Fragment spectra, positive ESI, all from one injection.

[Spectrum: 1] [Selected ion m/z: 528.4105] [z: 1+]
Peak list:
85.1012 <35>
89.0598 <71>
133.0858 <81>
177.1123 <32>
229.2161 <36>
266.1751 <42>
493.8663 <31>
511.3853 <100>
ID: Ion formula C26H58NO9+; adduct and structure open. Class: Organooxygen compounds. Estimated probability 0.98. It comes off at 17.9 min. Energy setting: 23.
Annotated peaks: 85.1012 = C6H13+; 89.0598 = C4H9O2+; 133.0858 = C6H13O3+; 177.1123 = C8H17O4+; 229.2161 = C14H29O2+; 266.1751 = C15H24NO3+; 511.3853 = C26H55O9+ loss of NH3

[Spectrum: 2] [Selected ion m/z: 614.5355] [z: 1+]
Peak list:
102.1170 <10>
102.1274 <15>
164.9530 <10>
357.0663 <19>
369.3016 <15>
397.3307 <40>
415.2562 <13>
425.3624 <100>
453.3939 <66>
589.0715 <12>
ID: Likely formula C36H68O6 ([M+NH4]+, ion C36H72NO6+). Estimated probability 0.98. It comes off at 17.9 min. Energy setting: 23.
Annotated peaks: 397.3307 = C24H45O4+; 425.3624 = C26H49O4+; 453.3939 = C28H53O4+

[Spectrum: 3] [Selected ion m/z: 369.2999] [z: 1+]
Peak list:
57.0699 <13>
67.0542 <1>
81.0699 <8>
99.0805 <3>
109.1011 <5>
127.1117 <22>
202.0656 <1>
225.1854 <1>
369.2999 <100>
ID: Ion formula C22H41O4+; adduct and structure open. Class: Fatty Acyls. Estimated probability 1.00. It comes off at 17.9 min. Energy setting: 23.
Annotated peaks: 57.0699 = C4H9+; 67.0542 = C5H7+; 81.0699 = C6H9+; 99.0805 = C6H11O+; 109.1011 = C8H13+; 127.1117 = C8H15O+; 225.1854 = C14H25O2+; 369.2999 = C22H41O4+ (precursor)

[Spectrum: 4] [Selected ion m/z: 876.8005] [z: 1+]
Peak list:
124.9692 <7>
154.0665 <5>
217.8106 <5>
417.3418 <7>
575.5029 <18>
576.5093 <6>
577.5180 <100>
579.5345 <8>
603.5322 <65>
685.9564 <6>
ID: [M+NH4]+ of TG 52:2, C55H102O6 (rule-based lipid annotation). Only the total of carbons and double bonds is known. It comes off at 17.9 min. Energy setting: 23.
Annotated peaks: 575.5029 = C37H67O4+; 577.5180 = C37H69O4+; 579.5345 = C37H71O4+

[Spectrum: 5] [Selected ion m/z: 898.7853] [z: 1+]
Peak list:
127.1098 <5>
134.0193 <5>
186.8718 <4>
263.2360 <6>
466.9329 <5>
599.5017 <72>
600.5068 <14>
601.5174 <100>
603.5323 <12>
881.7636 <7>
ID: Level 3: TG 54:5 | C57H100O6 | [M+NH4]+. It comes off at 17.9 min. Energy setting: 23.
Annotated peaks: 263.2360 = C18H31O+; 599.5017 = C39H67O4+; 601.5174 = C39H69O4+

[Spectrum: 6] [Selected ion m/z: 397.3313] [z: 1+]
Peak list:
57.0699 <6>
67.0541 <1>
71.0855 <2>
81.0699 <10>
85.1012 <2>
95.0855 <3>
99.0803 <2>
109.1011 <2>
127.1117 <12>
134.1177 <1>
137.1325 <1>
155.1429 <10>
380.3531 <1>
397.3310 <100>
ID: Ion formula C24H45O4+; adduct and structure open. Class: Fatty Acyls. Estimated probability 0.99. It comes off at 18.0 min. Energy setting: 23.
Annotated peaks: 57.0699 = C4H9+; 67.0541 = C5H7+; 71.0855 = C5H11+; 81.0699 = C6H9+; 85.1012 = C6H13+; 95.0855 = C7H11+; 99.0803 = C6H11O+; 109.1011 = C8H13+; 127.1117 = C8H15O+; 137.1325 = C10H17+; 155.1429 = C10H19O+; 397.3310 = C24H45O4+ (precursor)

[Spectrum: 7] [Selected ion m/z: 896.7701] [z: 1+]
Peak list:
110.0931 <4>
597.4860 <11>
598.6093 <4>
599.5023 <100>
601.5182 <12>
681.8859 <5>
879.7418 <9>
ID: Lipid: TG 54:6 (C57H98O6, [M+NH4]+). It comes off at 18.0 min. Energy setting: 23.
Annotated peaks: 597.4860 = C39H65O4+; 599.5023 = C39H67O4+; 601.5182 = C39H69O4+; 879.7418 = C57H99O6+ loss of NH3

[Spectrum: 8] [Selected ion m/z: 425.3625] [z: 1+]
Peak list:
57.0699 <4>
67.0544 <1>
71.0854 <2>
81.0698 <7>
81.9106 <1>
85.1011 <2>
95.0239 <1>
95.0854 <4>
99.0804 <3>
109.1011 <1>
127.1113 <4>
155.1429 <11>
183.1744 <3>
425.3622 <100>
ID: Ion formula C26H49O4+; adduct and structure open. Possibly formed in the source. Estimated probability 1.00. It comes off at 18.0 min. Energy setting: 23.
Annotated peaks: 57.0699 = C4H9+; 67.0544 = C5H7+; 71.0854 = C5H11+; 81.0698 = C6H9+; 85.1011 = C6H13+; 95.0854 = C7H11+; 99.0804 = C6H11O+; 109.1011 = C8H13+; 127.1113 = C8H15O+; 155.1429 = C10H19O+; 183.1744 = C12H23O+; 425.3622 = C26H49O4+ (precursor)

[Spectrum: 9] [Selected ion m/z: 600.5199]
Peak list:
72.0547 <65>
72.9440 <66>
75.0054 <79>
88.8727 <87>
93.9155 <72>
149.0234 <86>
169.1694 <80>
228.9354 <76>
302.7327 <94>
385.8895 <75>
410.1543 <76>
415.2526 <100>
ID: Unassigned. It comes off at 18.0 min. Energy setting: 23.

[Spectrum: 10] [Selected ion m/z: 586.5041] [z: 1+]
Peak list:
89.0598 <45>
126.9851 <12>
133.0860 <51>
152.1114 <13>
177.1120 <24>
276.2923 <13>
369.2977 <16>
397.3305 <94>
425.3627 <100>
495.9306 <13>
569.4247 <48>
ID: Ion formula probably C34H68NO6+. It comes off at 18.0 min. Energy setting: 23.
Annotated peaks: 397.3305 = C24H45O4+; 425.3627 = C26H49O4+

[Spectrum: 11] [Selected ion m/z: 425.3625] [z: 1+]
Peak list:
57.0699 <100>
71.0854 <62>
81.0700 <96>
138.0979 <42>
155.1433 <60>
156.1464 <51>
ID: Ion formula C26H49O4+; adduct and structure open. Possibly formed in the source. Estimated probability 1.00. It comes off at 18.0 min. Energy setting: 23.
Annotated peaks: 57.0699 = C4H9+; 71.0854 = C5H11+; 81.0700 = C6H9+; 155.1433 = C10H19O+

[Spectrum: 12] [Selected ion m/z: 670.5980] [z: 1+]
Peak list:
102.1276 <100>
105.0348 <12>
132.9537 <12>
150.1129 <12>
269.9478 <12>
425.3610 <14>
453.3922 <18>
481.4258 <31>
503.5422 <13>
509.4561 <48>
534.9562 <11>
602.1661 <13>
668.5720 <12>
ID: Ion formula C40H80NO6+; adduct and structure open. Estimated probability 0.99. It comes off at 18.0 min. Energy setting: 23.
Annotated peaks: 150.1129 = C6H16NO3+; 481.4258 = C30H57O4+; 509.4561 = C32H61O4+

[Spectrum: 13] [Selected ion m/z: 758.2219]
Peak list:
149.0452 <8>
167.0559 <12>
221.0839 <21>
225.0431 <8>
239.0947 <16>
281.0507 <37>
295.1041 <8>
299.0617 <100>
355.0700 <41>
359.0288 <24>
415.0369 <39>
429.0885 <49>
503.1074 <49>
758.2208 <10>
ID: No confident match or formula. It comes off at 18.0 min. Energy setting: 23.

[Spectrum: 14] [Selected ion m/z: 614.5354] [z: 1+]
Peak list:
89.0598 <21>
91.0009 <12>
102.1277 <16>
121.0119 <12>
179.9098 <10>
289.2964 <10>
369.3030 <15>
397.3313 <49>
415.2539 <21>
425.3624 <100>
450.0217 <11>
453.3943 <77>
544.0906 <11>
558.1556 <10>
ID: Likely formula C36H68O6 ([M+NH4]+, ion C36H72NO6+). Class: Glycerolipids. Estimated probability 0.95. It comes off at 18.1 min. Energy setting: 23.
Annotated peaks: 397.3313 = C24H45O4+; 425.3624 = C26H49O4+; 453.3943 = C28H53O4+

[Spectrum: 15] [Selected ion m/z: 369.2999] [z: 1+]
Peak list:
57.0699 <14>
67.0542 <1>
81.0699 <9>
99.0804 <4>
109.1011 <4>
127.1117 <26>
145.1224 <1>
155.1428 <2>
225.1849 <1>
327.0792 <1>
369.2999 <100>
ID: Ion formula C22H41O4+; adduct and structure open. Class: Fatty Acyls. Possibly formed in the source. Estimated probability 1.00. It comes off at 18.1 min. Energy setting: 23.
Annotated peaks: 57.0699 = C4H9+; 67.0542 = C5H7+; 81.0699 = C6H9+; 99.0804 = C6H11O+; 109.1011 = C8H13+; 127.1117 = C8H15O+; 145.1224 = C8H17O2+; 155.1428 = C10H19O+; 225.1849 = C14H25O2+; 369.2999 = C22H41O4+ (precursor)

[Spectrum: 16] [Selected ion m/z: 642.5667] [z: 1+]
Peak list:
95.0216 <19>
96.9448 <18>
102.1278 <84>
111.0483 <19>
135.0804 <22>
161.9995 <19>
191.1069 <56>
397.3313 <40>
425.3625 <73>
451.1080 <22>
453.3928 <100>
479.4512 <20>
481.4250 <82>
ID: Ion formula C38H76NO6+; adduct and structure open. Class: Glycerolipids. Estimated probability 1.00. It comes off at 18.1 min. Energy setting: 23.
Annotated peaks: 135.0804 = C9H11O+; 191.1069 = C12H15O2+; 397.3313 = C24H45O4+; 425.3625 = C26H49O4+; 453.3928 = C28H53O4+; 481.4250 = C30H57O4+

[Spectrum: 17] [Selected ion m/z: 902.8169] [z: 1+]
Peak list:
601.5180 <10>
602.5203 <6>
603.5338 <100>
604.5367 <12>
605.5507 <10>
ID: Lipid: TG 54:3 (C57H104O6, [M+NH4]+). Only the total of carbons and double bonds is known. It comes off at 18.1 min. Energy setting: 23.
Annotated peaks: 601.5180 = C39H69O4+; 603.5338 = C39H71O4+; 605.5507 = C39H73O4+

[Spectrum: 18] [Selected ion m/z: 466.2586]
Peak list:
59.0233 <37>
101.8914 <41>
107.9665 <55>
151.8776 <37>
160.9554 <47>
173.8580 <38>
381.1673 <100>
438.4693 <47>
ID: No annotation. It comes off at 18.1 min. Energy setting: 23.

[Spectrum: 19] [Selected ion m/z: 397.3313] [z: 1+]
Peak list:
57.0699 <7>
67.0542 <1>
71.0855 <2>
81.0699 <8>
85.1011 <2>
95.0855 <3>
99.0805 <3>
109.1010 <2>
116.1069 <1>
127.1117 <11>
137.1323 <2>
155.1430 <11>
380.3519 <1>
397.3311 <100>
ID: Ion formula C24H45O4+; adduct and structure open. Class: Fatty Acyls. Estimated probability 0.99. It comes off at 18.1 min. Energy setting: 23.
Annotated peaks: 57.0699 = C4H9+; 67.0542 = C5H7+; 71.0855 = C5H11+; 81.0699 = C6H9+; 85.1011 = C6H13+; 95.0855 = C7H11+; 99.0805 = C6H11O+; 109.1010 = C8H13+; 127.1117 = C8H15O+; 137.1323 = C10H17+; 155.1430 = C10H19O+; 397.3311 = C24H45O4+ (precursor)

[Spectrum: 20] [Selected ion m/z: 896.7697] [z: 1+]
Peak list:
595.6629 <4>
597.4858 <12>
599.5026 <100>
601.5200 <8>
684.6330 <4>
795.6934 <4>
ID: triacylglycerol; TG 54:6; C57H98O6; [M+NH4]+. Only the total of carbons and double bonds is known. It comes off at 18.1 min. Energy setting: 23.
Annotated peaks: 597.4858 = C39H65O4+; 599.5026 = C39H67O4+; 601.5200 = C39H69O4+

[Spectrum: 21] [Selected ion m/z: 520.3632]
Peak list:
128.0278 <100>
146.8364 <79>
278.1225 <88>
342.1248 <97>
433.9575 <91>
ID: No annotation. It comes off at 18.2 min. Energy setting: 23.

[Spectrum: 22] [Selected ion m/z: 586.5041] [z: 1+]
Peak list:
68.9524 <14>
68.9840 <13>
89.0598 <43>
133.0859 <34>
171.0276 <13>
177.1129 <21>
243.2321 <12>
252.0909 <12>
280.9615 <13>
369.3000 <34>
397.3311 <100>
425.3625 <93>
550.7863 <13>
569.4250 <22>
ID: Ion formula probably C34H68NO6+. It comes off at 18.2 min. Energy setting: 23.
Annotated peaks: 243.2321 = C15H31O2+; 369.3000 = C22H41O4+; 397.3311 = C24H45O4+; 425.3625 = C26H49O4+

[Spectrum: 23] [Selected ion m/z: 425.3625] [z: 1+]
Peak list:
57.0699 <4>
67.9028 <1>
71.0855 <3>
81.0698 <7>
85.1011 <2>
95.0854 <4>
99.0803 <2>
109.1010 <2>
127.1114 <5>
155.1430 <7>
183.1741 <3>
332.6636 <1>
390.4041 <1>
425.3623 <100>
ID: Ion formula C26H49O4+; adduct and structure open. Possibly formed in the source. Estimated probability 1.00. It comes off at 18.2 min. Energy setting: 23.
Annotated peaks: 57.0699 = C4H9+; 71.0855 = C5H11+; 81.0698 = C6H9+; 85.1011 = C6H13+; 95.0854 = C7H11+; 99.0803 = C6H11O+; 109.1010 = C8H13+; 127.1114 = C8H15O+; 155.1430 = C10H19O+; 183.1741 = C12H23O+; 425.3623 = C26H49O4+ (precursor)

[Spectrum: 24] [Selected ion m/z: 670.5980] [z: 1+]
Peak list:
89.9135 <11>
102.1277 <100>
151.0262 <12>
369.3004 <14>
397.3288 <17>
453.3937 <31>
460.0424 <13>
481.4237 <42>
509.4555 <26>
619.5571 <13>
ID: Ion formula C40H80NO6+; adduct and structure open. Class: Glycerolipids. Estimated probability 0.99. It comes off at 18.2 min. Energy setting: 23.
Annotated peaks: 369.3004 = C22H41O4+; 453.3937 = C28H53O4+; 481.4237 = C30H57O4+; 509.4555 = C32H61O4+

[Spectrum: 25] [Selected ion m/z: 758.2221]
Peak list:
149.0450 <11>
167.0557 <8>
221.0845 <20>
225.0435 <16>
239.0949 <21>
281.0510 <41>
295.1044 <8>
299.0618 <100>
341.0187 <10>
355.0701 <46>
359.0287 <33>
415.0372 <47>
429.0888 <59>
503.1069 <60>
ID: Unknown. It comes off at 18.2 min. Energy setting: 23.

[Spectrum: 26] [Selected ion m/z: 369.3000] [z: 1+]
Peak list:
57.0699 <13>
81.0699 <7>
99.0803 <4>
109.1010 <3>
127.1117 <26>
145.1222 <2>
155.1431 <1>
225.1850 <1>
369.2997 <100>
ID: Ion formula C22H41O4+; adduct and structure open. Possibly formed in the source. Estimated probability 1.00. Possibly an in-source product of scan 22. It comes off at 18.2 min. Energy setting: 23.
Annotated peaks: 57.0699 = C4H9+; 81.0699 = C6H9+; 99.0803 = C6H11O+; 109.1010 = C8H13+; 127.1117 = C8H15O+; 145.1222 = C8H17O2+; 155.1431 = C10H19O+; 225.1850 = C14H25O2+; 369.2997 = C22H41O4+ (precursor)

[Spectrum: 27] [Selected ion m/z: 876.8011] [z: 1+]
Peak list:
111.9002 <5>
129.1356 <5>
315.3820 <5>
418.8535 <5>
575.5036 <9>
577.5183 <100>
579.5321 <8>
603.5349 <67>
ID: Lipid: TG 52:2 (C55H102O6, [M+NH4]+). Sum composition; the individual chains are not resolved. It comes off at 18.3 min. Energy setting: 23.
Annotated peaks: 575.5036 = C37H67O4+; 577.5183 = C37H69O4+; 603.5349 = C39H71O4+

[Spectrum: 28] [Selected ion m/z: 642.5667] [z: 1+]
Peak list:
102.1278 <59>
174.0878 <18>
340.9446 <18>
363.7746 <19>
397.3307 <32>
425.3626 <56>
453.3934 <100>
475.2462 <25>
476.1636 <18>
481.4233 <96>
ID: Ion formula C38H76NO6+; adduct and structure open. Class: Glycerolipids. Estimated probability 1.00. It comes off at 18.3 min. Energy setting: 23.
Annotated peaks: 397.3307 = C24H45O4+; 425.3626 = C26H49O4+; 453.3934 = C28H53O4+

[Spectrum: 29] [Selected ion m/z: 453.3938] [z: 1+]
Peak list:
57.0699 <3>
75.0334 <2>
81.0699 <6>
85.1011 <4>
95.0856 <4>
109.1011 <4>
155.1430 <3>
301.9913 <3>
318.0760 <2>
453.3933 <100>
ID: Likely formula C28H54O5 ([M+H-H2O]+, ion C28H53O4+). Class: Glycerolipids. Estimated probability 0.95. It comes off at 18.3 min. Energy setting: 23.
Annotated peaks: 57.0699 = C4H9+; 81.0699 = C6H9+; 85.1011 = C6H13+; 95.0856 = C7H11+; 109.1011 = C8H13+; 155.1430 = C10H19O+; 453.3933 = C28H53O4+ (precursor)

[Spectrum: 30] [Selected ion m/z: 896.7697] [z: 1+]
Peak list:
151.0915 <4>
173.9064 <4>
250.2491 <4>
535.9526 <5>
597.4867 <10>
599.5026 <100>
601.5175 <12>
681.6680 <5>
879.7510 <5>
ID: Level 3: TG 54:6 | C57H98O6 | [M+NH4]+. Sum composition; the individual chains are not resolved. It comes off at 18.3 min. Energy setting: 23.
Annotated peaks: 597.4867 = C39H65O4+; 599.5026 = C39H67O4+; 601.5175 = C39H69O4+

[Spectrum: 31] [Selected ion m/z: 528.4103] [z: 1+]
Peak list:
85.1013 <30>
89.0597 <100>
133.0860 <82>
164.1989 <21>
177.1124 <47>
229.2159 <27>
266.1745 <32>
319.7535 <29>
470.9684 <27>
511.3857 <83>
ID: Ion formula C26H58NO9+; adduct and structure open. Class: Organooxygen compounds. Estimated probability 1.00. It comes off at 18.4 min. Energy setting: 23.
Annotated peaks: 85.1013 = C6H13+; 89.0597 = C4H9O2+; 133.0860 = C6H13O3+; 177.1124 = C8H17O4+; 229.2159 = C14H29O2+; 266.1745 = C15H24NO3+

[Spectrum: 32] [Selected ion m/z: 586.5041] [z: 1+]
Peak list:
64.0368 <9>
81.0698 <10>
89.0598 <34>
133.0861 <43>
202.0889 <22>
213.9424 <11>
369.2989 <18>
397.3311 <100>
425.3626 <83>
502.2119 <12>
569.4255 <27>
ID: Ion formula probably C34H68NO6+. It comes off at 18.4 min. Energy setting: 23.
Annotated peaks: 81.0698 = C6H9+; 369.2989 = C22H41O4+; 397.3311 = C24H45O4+; 425.3626 = C26H49O4+

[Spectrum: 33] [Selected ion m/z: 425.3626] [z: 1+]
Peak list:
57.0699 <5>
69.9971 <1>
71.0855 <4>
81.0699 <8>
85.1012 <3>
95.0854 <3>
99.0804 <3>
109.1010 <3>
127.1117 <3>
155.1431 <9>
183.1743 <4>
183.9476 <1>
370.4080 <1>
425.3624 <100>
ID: Ion formula C26H49O4+; adduct and structure open. Possibly formed in the source. Estimated probability 1.00. It comes off at 18.4 min. Energy setting: 23.
Annotated peaks: 57.0699 = C4H9+; 71.0855 = C5H11+; 81.0699 = C6H9+; 85.1012 = C6H13+; 95.0854 = C7H11+; 99.0804 = C6H11O+; 109.1010 = C8H13+; 127.1117 = C8H15O+; 155.1431 = C10H19O+; 183.1743 = C12H23O+; 425.3624 = C26H49O4+ (precursor)

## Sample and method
Sample origin: Homo sapiens
Acquired on: Thermo Orbitrap Exploris 240
Strain: HFF-hTERT fibroblasts
Time: 24 hours post infection
Treatment: HCMV infection (TB40/E-GFP)
Material: cultured fibroblast cells
This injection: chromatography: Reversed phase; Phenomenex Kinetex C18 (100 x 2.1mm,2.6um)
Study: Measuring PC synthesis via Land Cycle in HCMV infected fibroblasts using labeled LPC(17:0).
